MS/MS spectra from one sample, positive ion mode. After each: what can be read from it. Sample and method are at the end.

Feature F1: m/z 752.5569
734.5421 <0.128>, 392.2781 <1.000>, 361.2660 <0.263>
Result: Composition C43H79NO7P+; not identified further. Likely class: Glycerophospholipids. Eluted at 21.9 min.
Peaks: 392.2781 C23H38NO4+

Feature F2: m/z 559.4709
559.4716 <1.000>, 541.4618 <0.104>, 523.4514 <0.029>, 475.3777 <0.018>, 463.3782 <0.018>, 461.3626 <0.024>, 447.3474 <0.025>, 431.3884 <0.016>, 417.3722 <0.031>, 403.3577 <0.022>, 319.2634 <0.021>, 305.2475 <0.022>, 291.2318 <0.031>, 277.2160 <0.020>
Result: Composition C36H63O4+; not identified further. Likely class: Fatty Acyls. Eluted at 8.4 min.
Peaks: 277.2160 C18H29O2+; 291.2318 C19H31O2+; 305.2475 C20H33O2+; 319.2634 C21H35O2+; 403.3577 C27H47O2+; 417.3722 C28H49O2+; 431.3884 C29H51O2+; 447.3474 C28H47O4+; 461.3626 C29H49O4+ (C7H14 lost); 463.3782 C29H51O4+ (C7H12 lost); 475.3777 C30H51O4+ (C6H12 lost); 523.4514 C36H59O2+ (2 H2O lost); 541.4618 C36H61O3+ (H2O lost); 559.4716 C36H63O4+ (precursor)

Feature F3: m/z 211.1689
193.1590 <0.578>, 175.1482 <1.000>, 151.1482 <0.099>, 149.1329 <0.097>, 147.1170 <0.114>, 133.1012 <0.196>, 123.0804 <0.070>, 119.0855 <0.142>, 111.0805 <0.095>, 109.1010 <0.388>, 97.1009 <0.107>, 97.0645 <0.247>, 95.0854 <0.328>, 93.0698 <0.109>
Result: Level 3: related to the [M+H-H2O]+ ion of 3-hydroxylauric acid, CCCCCCCCCC(O)CC(=O)O, with +C (+12.0000 Da). 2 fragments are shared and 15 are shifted. That gives C13H23O2+. The link is tentative. Eluted at 9.9 min.
Peaks: 93.0698 C7H9+; 95.0854 C7H11+; 97.0645 C6H9O+; 97.1009 C7H13+; 109.1010 C8H13+; 111.0805 C7H11O+; 123.0804 C8H11O+ (C5H12O lost); 133.1012 C10H13+ (C3H10O2 lost); 147.1170 C11H15+ (C2H8O2 lost); 149.1329 C11H17+ (C2H6O2 lost); 151.1482 C11H19+ (C2H4O2 lost); 175.1482 C13H19+ (2 H2O lost); 193.1590 C13H21O+ (H2O lost)

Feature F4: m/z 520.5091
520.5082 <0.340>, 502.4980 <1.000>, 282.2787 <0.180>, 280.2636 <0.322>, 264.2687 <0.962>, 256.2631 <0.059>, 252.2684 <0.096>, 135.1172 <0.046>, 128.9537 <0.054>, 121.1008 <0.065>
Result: Level 3: Cer 18:1;O2/16:0 | C34H67NO3 | [M+H-H2O]+. Eluted at 0.8 min.
Peaks: 121.1008 C9H13+; 135.1172 C10H15+; 252.2684 C17H34N+; 256.2631 C16H34NO+; 264.2687 C18H34N+; 280.2636 C18H34NO+; 282.2787 C18H36NO+; 502.4980 C34H64NO+ (H2O lost); 520.5082 C34H66NO2+ (precursor)

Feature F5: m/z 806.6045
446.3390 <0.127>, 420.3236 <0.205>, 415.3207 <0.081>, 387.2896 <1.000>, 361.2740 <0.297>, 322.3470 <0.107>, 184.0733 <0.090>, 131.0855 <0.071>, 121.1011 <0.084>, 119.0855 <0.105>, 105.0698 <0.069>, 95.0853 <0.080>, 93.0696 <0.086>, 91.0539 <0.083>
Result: Composition C47H85NO7P+; not identified further. Eluted at 23.1 min.
Peaks: 91.0539 C7H7+; 93.0696 C7H9+; 95.0853 C7H11+; 105.0698 C8H9+; 119.0855 C9H11+; 121.1011 C9H13+; 131.0855 C10H11+; 184.0733 C5H15NO4P+; 322.3470 C22H44N+; 361.2740 C23H37O3+; 387.2896 C25H39O3+; 415.3207 C27H43O3+; 420.3236 C22H47NO4P+; 446.3390 C24H49NO4P+

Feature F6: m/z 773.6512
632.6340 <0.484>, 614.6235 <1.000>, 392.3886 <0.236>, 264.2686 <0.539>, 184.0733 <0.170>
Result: Composition C44H90N2O6P+; not identified further. Eluted at 24.4 min.
Peaks: 184.0733 C5H15NO4P+; 264.2686 C18H34N+; 392.3886 C26H50NO+; 614.6235 C42H80NO+; 632.6340 C42H82NO2+

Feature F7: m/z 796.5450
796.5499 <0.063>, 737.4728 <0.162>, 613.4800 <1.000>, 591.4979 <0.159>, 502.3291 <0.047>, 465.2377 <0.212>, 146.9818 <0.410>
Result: Lipid PC 34:2;O (C42H80NO9P, [M+Na]+); chains and positions are not fixed. Eluted at 16.7 min.
Peaks: 146.9818 C2H5NaO4P+; 465.2377 C23H39NaO6P+; 502.3291 C26H49NO6P+; 591.4979 C37H67O5+; 737.4728 C39H71NaO9P+ (C3H9N lost); 796.5499 C42H80NNaO9P+ (precursor)

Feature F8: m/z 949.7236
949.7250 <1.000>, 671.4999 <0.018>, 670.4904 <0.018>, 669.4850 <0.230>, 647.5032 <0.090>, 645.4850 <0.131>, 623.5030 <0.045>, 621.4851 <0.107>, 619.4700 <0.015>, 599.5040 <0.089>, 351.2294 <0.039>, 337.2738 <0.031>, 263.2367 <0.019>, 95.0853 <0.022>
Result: Tentative composition C61H98NaO6+. Eluted at 26.5 min.
Peaks: 95.0853 C7H11+; 263.2367 C18H31O+; 337.2738 C21H37O3+; 351.2294 C22H32NaO2+; 599.5040 C39H67O4+; 621.4851 C39H66NaO4+; 623.5030 C41H67O4+; 645.4850 C41H66NaO4+; 647.5032 C43H67O4+; 669.4850 C43H66NaO4+; 671.4999 C43H68NaO4+; 949.7250 C61H98NaO6+ (precursor)

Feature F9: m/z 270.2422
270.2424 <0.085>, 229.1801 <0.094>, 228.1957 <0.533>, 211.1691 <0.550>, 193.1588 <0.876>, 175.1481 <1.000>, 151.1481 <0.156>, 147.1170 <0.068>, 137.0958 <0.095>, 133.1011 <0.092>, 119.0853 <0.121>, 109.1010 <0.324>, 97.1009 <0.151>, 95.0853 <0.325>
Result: Composition C16H32NO2+; not identified further. Eluted at 9.9 min.
Peaks: 95.0853 C7H11+; 97.1009 C7H13+; 109.1010 C8H13+; 119.0853 C9H11+; 133.1011 C10H13+; 137.0958 C9H13O+; 147.1170 C11H15+; 151.1481 C11H19+; 175.1481 C13H19+ (C3H13NO2 lost); 193.1588 C13H21O+ (C3H11NO lost); 211.1691 C13H23O2+ (C3H9N lost); 228.1957 C13H26NO2+ (C3H6 lost); 270.2424 C16H32NO2+ (precursor)

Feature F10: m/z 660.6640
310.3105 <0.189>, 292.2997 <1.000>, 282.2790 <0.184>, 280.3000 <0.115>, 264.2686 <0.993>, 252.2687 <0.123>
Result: Fragments are those of a ceramide. Mass fits Cer 44:1;O2, C44H87NO3, as [M+H-H2O]+. Eluted at 26.0 min.
Peaks: 252.2687 C17H34N+; 264.2686 C18H34N+; 280.3000 C19H38N+; 282.2790 C18H36NO+; 292.2997 C20H38N+; 310.3105 C20H40NO+

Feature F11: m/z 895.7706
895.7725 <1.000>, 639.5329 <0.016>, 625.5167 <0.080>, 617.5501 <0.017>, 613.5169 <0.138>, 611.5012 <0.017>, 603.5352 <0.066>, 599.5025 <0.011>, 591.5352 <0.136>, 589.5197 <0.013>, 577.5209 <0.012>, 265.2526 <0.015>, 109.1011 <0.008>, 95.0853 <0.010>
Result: Likely formula C56H104O6 ([M+Na]+, ion C56H104NaO6+). Eluted at 28.4 min.
Peaks: 95.0853 C7H11+; 109.1011 C8H13+; 265.2526 C18H33O+; 589.5197 C38H69O4+; 591.5352 C38H71O4+; 603.5352 C39H71O4+; 611.5012 C38H68NaO4+; 617.5501 C40H73O4+; 625.5167 C39H70NaO4+; 639.5329 C40H72NaO4+; 895.7725 C56H104NaO6+ (precursor)

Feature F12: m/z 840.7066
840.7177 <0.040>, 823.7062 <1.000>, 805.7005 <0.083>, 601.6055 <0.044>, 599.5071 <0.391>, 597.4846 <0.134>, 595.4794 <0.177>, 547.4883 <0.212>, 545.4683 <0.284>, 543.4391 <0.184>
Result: Composition C53H94NO6+; not identified further. Likely class: Glycerolipids. Eluted at 25.9 min.
Peaks: 543.4391 C35H59O4+; 547.4883 C39H63O+; 595.4794 C35H65NO6+•; 823.7062 C53H93NO5+•

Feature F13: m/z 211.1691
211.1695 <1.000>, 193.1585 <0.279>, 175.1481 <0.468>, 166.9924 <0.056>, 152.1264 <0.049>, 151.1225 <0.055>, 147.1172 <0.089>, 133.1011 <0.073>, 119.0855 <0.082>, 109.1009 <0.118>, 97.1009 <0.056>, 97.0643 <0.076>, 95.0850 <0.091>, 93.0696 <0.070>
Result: Composition C13H23O2+; not identified further. Eluted at 10.6 min.
Peaks: 93.0696 C7H9+; 95.0850 C7H11+; 97.0643 C6H9O+; 97.1009 C7H13+; 109.1009 C8H13+; 133.1011 C10H13+ (C3H10O2 lost); 147.1172 C11H15+ (C2H8O2 lost); 175.1481 C13H19+ (2 H2O lost); 193.1585 C13H21O+ (H2O lost); 211.1695 C13H23O2+ (precursor)

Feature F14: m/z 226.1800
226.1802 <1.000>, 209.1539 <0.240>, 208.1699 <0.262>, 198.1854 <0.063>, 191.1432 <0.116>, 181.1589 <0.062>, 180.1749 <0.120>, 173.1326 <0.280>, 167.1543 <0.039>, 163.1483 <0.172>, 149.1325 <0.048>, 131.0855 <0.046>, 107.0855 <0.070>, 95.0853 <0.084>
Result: Composition C13H24NO2+; not identified further. Eluted at 9.9 min.
Peaks: 95.0853 C7H11+; 107.0855 C8H11+; 131.0855 C10H11+ (C3H13NO2 lost); 149.1325 C11H17+ (C2H7NO2 lost); 163.1483 C12H19+ (CH5NO2 lost); 173.1326 C13H17+ (2 H2O + NH3 lost); 180.1749 C12H22N+ (CH2O2 lost); 181.1589 C12H21O+ (CH3NO lost); 191.1432 C13H19O+ (H2O + NH3 lost); 198.1854 C12H24NO+ (CO lost); 208.1699 C13H22NO+ (H2O lost); 209.1539 C13H21O2+ (NH3 lost); 226.1802 C13H24NO2+ (precursor)

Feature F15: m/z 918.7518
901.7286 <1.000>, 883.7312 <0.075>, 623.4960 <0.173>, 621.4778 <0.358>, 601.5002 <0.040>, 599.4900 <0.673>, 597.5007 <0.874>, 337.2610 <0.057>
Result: Composition C59H100NO6+; not identified further. Eluted at 26.2 min.
Peaks: 599.4900 C38H65NO4+•; 901.7286 C59H97O6+ (NH3 lost)

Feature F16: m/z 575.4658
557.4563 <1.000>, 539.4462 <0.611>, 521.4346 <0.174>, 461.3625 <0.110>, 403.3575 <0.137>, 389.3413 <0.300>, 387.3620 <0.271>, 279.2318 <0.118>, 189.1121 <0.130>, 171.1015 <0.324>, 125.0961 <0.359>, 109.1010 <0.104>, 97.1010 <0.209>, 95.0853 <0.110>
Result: Composition C36H63O5+; not identified further. Eluted at 8.9 min.
Peaks: 95.0853 C7H11+; 97.1010 C7H13+; 109.1010 C8H13+; 125.0961 C8H13O+; 171.1015 C9H15O3+; 189.1121 C9H17O4+; 279.2318 C18H31O2+; 387.3620 C27H47O+; 389.3413 C26H45O2+; 403.3575 C27H47O2+; 461.3625 C29H49O4+; 521.4346 C36H57O2+ (3 H2O lost); 539.4462 C36H59O3+ (2 H2O lost); 557.4563 C36H61O4+ (H2O lost)

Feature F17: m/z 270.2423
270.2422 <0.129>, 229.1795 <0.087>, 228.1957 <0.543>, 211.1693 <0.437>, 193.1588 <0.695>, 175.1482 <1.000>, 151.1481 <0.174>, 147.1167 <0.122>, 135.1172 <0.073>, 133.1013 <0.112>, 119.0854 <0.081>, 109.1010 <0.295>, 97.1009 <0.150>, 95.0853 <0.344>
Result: Composition C16H32NO2+; not identified further. Eluted at 10.5 min.
Peaks: 95.0853 C7H11+; 97.1009 C7H13+; 109.1010 C8H13+; 119.0854 C9H11+; 133.1013 C10H13+; 135.1172 C10H15+; 147.1167 C11H15+; 151.1481 C11H19+; 175.1482 C13H19+ (C3H13NO2 lost); 193.1588 C13H21O+ (C3H11NO lost); 211.1693 C13H23O2+ (C3H9N lost); 228.1957 C13H26NO2+ (C3H6 lost); 270.2422 C16H32NO2+ (precursor)

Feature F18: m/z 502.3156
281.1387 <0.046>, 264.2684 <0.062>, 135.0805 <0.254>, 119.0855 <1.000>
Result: Formula only (level 4): ion C29H44NO6+; adduct uncertain. Eluted at 4.1 min.
Peaks: 119.0855 C9H11+; 135.0805 C9H11O+; 264.2684 C18H34N+; 281.1387 C15H21O5+

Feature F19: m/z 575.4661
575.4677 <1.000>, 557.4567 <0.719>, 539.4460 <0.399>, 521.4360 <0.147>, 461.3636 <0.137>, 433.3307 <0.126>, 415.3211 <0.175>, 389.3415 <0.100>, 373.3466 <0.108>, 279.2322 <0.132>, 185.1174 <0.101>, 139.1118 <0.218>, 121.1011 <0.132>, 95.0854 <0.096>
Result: Tentative composition C36H63O5+. Eluted at 7.4 min.
Peaks: 95.0854 C7H11+; 121.1011 C9H13+; 139.1118 C9H15O+; 185.1174 C10H17O3+; 279.2322 C18H31O2+; 373.3466 C26H45O+; 389.3415 C26H45O2+; 415.3211 C27H43O3+; 433.3307 C27H45O4+; 461.3636 C29H49O4+; 521.4360 C36H57O2+ (3 H2O lost); 539.4460 C36H59O3+ (2 H2O lost); 557.4567 C36H61O4+ (H2O lost); 575.4677 C36H63O5+ (precursor)

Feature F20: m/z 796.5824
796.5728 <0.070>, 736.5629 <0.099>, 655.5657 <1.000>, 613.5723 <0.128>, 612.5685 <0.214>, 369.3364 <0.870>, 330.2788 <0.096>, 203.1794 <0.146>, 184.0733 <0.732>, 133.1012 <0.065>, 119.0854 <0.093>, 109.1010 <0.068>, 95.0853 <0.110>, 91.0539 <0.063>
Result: Composition C45H83NO8P+; not identified further. Likely class: Glycerophospholipids. Eluted at 22.5 min.
Peaks: 91.0539 C7H7+; 95.0853 C7H11+; 109.1010 C8H13+; 119.0854 C9H11+; 133.1012 C10H13+; 184.0733 C5H15NO4P+; 203.1794 C15H23+; 330.2788 C22H36NO+; 369.3364 C23H45O3+; 655.5657 C43H75O4+; 736.5629 C43H79NO6P+ (C2H4O2 lost)

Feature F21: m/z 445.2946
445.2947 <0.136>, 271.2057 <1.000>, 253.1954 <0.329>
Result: Composition C27H41O5+; not identified further. Likely class: Steroids and steroid derivatives. Eluted at 3.8 min.
Peaks: 253.1954 C19H25+; 271.2057 C19H27O+; 445.2947 C27H41O5+ (precursor)

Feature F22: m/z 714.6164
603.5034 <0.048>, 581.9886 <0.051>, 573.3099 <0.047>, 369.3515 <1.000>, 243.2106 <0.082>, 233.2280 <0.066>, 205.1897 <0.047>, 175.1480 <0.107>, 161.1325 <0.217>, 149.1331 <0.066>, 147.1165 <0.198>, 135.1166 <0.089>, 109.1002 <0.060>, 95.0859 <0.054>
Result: cholesteryl ester; CE 22:6; C49H76O2; [M+NH4]+. Eluted at 27.8 min.
Peaks: 95.0859 C7H11+; 109.1002 C8H13+; 135.1166 C10H15+; 147.1165 C11H15+; 149.1331 C11H17+; 161.1325 C12H17+; 175.1480 C13H19+; 243.2106 C18H27+; 369.3515 C27H45+

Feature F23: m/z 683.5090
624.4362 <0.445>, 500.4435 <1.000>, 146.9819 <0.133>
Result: Likely formula C36H73N2O6P ([M+Na]+, ion C36H73N2NaO6P+). Likely class: Sphingolipids. Eluted at 14.9 min.
Peaks: 146.9819 C2H5NaO4P+; 500.4435 C31H59NNaO2+; 624.4362 C33H64NNaO6P+ (C3H9N lost)

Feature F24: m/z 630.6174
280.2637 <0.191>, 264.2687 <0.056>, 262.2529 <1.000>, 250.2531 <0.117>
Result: Composition C42H80NO2+; not identified further. Eluted at 24.6 min.
Peaks: 250.2531 C17H32N+; 262.2529 C18H32N+; 264.2687 C18H34N+; 280.2637 C18H34NO+

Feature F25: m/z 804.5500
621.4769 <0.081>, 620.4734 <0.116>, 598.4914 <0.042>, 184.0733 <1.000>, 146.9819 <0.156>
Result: Lipid PC 38:7 (C46H78NO8P, [M+H]+); chains and positions are not fixed. Eluted at 16.3 min.
Peaks: 184.0733 C5H15NO4P+

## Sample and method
Sample origin: Homo sapiens
MS platform: LTQ Velos ETD
Clinical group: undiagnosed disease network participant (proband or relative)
Material: blood plasma
Method: LC-MS/MS lipidomics, positive mode
Dataset: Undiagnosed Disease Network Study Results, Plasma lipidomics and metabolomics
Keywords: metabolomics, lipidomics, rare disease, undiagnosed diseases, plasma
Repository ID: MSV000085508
